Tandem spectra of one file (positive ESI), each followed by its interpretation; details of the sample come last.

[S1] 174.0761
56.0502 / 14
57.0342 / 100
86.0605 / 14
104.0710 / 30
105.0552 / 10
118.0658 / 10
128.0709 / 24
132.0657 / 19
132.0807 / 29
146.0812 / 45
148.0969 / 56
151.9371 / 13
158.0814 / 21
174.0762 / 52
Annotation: The ion is C7H12NO4+. Eluted at 460 s.
Annotated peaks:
  56.0502 C3H6N+
  57.0342 C3H5O+
  86.0605 C4H8NO+ loss of C3H4O3
  104.0710 C4H10NO2+ loss of C3H2O2
  105.0552 C4H9O3+ loss of C3H3NO
  128.0709 C6H10NO2+ loss of CH2O2
  132.0657 C5H10NO3+ loss of C2H2O
  146.0812 C6H12NO3+ loss of CO
  174.0762 precursor

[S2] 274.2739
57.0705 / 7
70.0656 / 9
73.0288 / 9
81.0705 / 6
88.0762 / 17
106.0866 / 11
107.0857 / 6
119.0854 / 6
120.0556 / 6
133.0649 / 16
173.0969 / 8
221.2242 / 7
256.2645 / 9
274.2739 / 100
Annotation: The ion is C16H36NO2+. Eluted at 461 s.
Annotated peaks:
  57.0705 C4H9+
  73.0288 C3H5O2+
  81.0705 C6H9+
  107.0857 C8H11+
  256.2645 C16H34NO+ loss of H2O
  274.2739 precursor

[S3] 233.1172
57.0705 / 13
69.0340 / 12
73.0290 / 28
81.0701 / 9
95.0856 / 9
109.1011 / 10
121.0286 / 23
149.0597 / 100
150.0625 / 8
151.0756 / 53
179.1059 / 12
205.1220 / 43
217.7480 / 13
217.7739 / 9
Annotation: The ion is C14H17O3+. Eluted at 461 s.
Annotated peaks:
  57.0705 C4H9+
  69.0340 C4H5O+
  73.0290 C3H5O2+
  81.0701 C6H9+
  95.0856 C7H11+
  109.1011 C8H13+
  121.0286 C7H5O2+
  149.0597 C9H9O2+ loss of C5H8O
  151.0756 C9H11O2+ loss of C5H6O
  205.1220 C13H17O2+ loss of CO

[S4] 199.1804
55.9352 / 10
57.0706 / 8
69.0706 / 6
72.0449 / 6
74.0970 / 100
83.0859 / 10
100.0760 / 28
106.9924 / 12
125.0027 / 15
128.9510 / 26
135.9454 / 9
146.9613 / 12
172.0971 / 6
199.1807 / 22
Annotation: Ion C11H23N2O+, likely [M+H]+ of C11H22N2O; structure open. Eluted at 462 s.
Structure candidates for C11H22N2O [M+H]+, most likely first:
  3-cyclohexyl-1,1-diethylurea, CCN(CC)C(=O)NC1CCCCC1 (0.45)
  something else (0.55)
Annotated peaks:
  57.0706 C4H9+
  69.0706 C5H9+
  72.0449 C3H6NO+
  74.0970 C4H12N+
  83.0859 C6H11+
  100.0760 C5H10NO+ loss of C6H13N
  199.1807 precursor

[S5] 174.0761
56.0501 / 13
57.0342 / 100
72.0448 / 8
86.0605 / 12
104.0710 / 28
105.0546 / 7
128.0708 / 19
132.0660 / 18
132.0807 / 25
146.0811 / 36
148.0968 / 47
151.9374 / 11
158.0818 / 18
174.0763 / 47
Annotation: The ion is C7H12NO4+. Eluted at 466 s.
Annotated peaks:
  56.0501 C3H6N+
  57.0342 C3H5O+
  72.0448 C3H6NO+
  86.0605 C4H8NO+ loss of C3H4O3
  104.0710 C4H10NO2+ loss of C3H2O2
  105.0546 C4H9O3+ loss of C3H3NO
  128.0708 C6H10NO2+ loss of CH2O2
  132.0660 C5H10NO3+ loss of C2H2O
  146.0811 C6H12NO3+ loss of CO
  174.0763 precursor

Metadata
Source given for the study: environmental samples
Acquired on: Q Exactive HF
Preparation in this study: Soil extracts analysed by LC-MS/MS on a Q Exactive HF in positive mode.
Material: forest soil
Setting: forest
Method: positive mode LC-MS/MS, Q Exactive HF
Study: Tuebingen Forest Soil Meta-Metabolome
Accession: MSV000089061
